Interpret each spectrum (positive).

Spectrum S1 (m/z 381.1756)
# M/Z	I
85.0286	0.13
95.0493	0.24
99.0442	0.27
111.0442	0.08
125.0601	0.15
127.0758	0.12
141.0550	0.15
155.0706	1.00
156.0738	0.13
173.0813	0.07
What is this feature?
Ion formula C16H29O10+; adduct and structure open. Eluted at 4.4 min.
Structure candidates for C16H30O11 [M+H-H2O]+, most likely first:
- COCC1OC(OC2C(COC)OC(O)C(OC)C2O)C(OC)C(O)C1O 0.30
- COCC1OC(OC2C(COC)OC(O)C(O)C2OC)C(O)C(OC)C1O 0.12
- not listed 0.58
Annotated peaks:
- 173.0813 = C8H13O4+
- 155.0706 = C8H11O3+
- 141.0550 = C7H9O3+
- 127.0758 = C7H11O2+
- 125.0601 = C7H9O2+
- 111.0442 = C6H7O2+
- 99.0442 = C5H7O2+
- 95.0493 = C6H7O+
- 85.0286 = C4H5O2+

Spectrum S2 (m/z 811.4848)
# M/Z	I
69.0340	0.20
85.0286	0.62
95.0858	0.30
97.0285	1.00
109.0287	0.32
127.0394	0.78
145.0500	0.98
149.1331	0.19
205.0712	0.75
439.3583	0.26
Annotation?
Ion C43H71O14+, likely [M+H]+ of C43H70O14; structure open. Eluted at 4.3 min.
Annotated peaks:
- 439.3583 = C30H47O2+
- 205.0712 = C8H13O6+
- 149.1331 = C11H17+
- 145.0500 = C6H9O4+
- 127.0394 = C6H7O3+
- 109.0287 = C6H5O2+
- 97.0285 = C5H5O2+
- 95.0858 = C7H11+
- 85.0286 = C4H5O2+
- 69.0340 = C4H5O+

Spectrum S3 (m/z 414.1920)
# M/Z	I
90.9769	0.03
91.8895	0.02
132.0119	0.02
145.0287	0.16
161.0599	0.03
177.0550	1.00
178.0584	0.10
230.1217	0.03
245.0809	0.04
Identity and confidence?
Ion formula C23H28NO6+; adduct and structure open. Eluted at 3.9 min.
Annotated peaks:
- 245.0809 = C14H13O4+
- 177.0550 = C10H9O3+
- 145.0287 = C9H5O2+

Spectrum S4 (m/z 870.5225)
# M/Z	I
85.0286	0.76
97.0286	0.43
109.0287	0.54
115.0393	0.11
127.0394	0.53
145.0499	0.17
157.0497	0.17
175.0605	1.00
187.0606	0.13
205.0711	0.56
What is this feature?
Ion C45H76NO15+, likely [M+NH4]+ of C45H72O15; structure open. Likely class: Prenol lipids. Eluted at 4.5 min.
Annotated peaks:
- 205.0711 = C8H13O6+
- 187.0606 = C8H11O5+
- 175.0605 = C7H11O5+
- 157.0497 = C7H9O4+
- 145.0499 = C6H9O4+
- 127.0394 = C6H7O3+
- 115.0393 = C5H7O3+
- 109.0287 = C6H5O2+
- 97.0286 = C5H5O2+
- 85.0286 = C4H5O2+

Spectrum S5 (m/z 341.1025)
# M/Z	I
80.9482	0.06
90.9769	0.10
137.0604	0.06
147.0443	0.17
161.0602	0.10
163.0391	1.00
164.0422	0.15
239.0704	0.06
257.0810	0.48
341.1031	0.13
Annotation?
Ion C19H17O6+, likely [M+H]+ of C19H16O6; structure open. Eluted at 4.0 min.
Structure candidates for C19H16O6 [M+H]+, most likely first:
- tetrahydroxycurcumin, O=C(C=Cc1ccc(O)c(O)c1)CC(=O)C=Cc1ccc(O)c(O)c1 0.49
- O=C(C=Cc1cc(O)ccc1O)CC(=O)C=Cc1cccc(O)c1O 0.05
- O=C(C=Cc1ccc(O)c(O)c1)CC(=O)C=Cc1cc(O)ccc1O 0.04
- not listed 0.42
Annotated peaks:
- 341.1031 = precursor
- 257.0810 = C15H13O4+ (C4H4O2 lost)
- 239.0704 = C15H11O3+
- 163.0391 = C9H7O3+
- 161.0602 = C10H9O2+
- 147.0443 = C9H7O2+
- 137.0604 = C8H9O2+

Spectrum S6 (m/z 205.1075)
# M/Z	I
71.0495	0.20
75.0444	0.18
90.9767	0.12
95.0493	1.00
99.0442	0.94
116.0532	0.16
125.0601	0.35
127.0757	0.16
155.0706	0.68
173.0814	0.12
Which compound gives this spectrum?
Ion formula C9H17O5+; adduct and structure open. Eluted at 4.4 min.
Annotated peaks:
- 173.0814 = C8H13O4+ (CH4O lost)
- 155.0706 = C8H11O3+ (CH6O2 lost)
- 127.0757 = C7H11O2+ (C2H6O3 lost)
- 125.0601 = C7H9O2+ (C2H8O3 lost)
- 99.0442 = C5H7O2+
- 95.0493 = C6H7O+
- 75.0444 = C3H7O2+
- 71.0495 = C4H7O+

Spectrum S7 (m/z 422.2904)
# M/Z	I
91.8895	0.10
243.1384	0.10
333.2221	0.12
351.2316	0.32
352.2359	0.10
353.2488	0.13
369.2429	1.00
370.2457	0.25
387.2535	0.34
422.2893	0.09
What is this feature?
Ion C24H40NO5+, likely [M+NH4]+ of C24H36O5; structure open. Likely class: Steroids and steroid derivatives. Eluted at 4.1 min.
Structure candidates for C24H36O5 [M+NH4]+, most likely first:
- 3a-7,12-diketo-cholanic-acid, CC(CCC(=O)O)C1CCC2C3C(=O)CC4CC(O)CCC4(C)C3CC(=O)C12C 0.15
- 3alpha,12alpha-Dihydroxy-6-oxo-5beta-chol-7-en-24-oic Acid, CC(CCC(=O)O)C1CCC2C3=CC(=O)C4CC(O)CCC4(C)C3CC(O)C21C 0.06
- 6,7-diketolithocholic acid, CC(CCC(=O)O)C1CCC2C3C(=O)C(=O)C4CC(O)CCC4(C)C3CCC12C 0.05
- not listed 0.74
Annotated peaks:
- 422.2893 = precursor
- 387.2535 = C24H35O4+ (H2O + NH3 lost)
- 369.2429 = C24H33O3+ (2 H2O + NH3 lost)
- 351.2316 = C24H31O2+ (H9NO3 lost)
- 333.2221 = C24H29O+ (H11NO4 lost)

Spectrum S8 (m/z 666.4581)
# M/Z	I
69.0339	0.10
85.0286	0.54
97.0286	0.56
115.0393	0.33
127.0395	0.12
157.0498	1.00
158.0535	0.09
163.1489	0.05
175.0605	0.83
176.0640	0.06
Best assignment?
Ion C37H64NO9+, likely [M+NH4]+ of C37H60O9; structure open. Eluted at 4.9 min.
Annotated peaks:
- 175.0605 = C7H11O5+
- 163.1489 = C12H19+
- 157.0498 = C7H9O4+
- 127.0395 = C6H7O3+
- 115.0393 = C5H7O3+
- 97.0286 = C5H5O2+
- 85.0286 = C4H5O2+
- 69.0339 = C4H5O+

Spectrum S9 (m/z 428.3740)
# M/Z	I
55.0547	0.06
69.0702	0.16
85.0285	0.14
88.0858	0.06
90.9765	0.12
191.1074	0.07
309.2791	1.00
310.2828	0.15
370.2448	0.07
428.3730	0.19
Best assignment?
Ion formula C25H50NO4+; adduct and structure open. Eluted at 5.4 min.
Annotated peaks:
- 428.3730 = precursor
- 309.2791 = C20H37O2+
- 191.1074 = C12H15O2+
- 85.0285 = C4H5O2+
- 69.0702 = C5H9+
- 55.0547 = C4H7+

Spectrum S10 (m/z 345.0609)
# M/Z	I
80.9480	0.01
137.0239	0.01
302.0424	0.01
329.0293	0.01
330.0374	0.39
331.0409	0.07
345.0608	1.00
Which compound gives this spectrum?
Ion formula C17H13O8+; adduct and structure open. Eluted at 4.0 min.
Annotated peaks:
- 345.0608 = precursor
- 330.0374 = C16H10O8+•

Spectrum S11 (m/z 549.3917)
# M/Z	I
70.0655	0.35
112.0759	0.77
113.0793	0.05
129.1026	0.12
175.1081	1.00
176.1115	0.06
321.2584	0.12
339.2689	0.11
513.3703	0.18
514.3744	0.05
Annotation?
Ion C31H53N2O6+, likely [M+H]+ of C31H52N2O6; structure open. Likely class: Steroids and steroid derivatives. Eluted at 4.2 min.
Structure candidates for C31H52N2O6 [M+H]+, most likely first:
- CC(=O)NC(CCCNC(=O)CCC(C)C1CCC2C3CCC4CC(O)CCC4(C)C3CC(O)C12C)C(=O)O 0.17
- CC(=O)NC(CCCNC(=O)CCC(C)C1CCC2C3C(O)CC4CC(O)CCC4(C)C3CCC12C)C(=O)O 0.14
- CC(=O)NCCCC(NC(=O)CCC(C)C1CCC2C3CCC4CC(O)CCC4(C)C3CC(O)C12C)C(=O)O (in silico) 0.11
- CC(=O)NC(CCCNC(=O)CCC(C)C1CCC2C3CC(O)C4CC(O)CCC4(C)C3CCC12C)C(=O)O 0.09
- not listed 0.49
Annotated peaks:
- 513.3703 = C31H49N2O4+ (2 H2O lost)
- 339.2689 = C24H35O+
- 175.1081 = C7H15N2O3+
- 129.1026 = C6H13N2O+
- 112.0759 = C6H10NO+
- 70.0655 = C4H8N+

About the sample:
Species: Homo sapiens
Acquired on: Q Exactive
Preparation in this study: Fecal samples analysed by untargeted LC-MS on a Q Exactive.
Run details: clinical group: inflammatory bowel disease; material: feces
Dataset: IBD Stool Samples Metabolomics
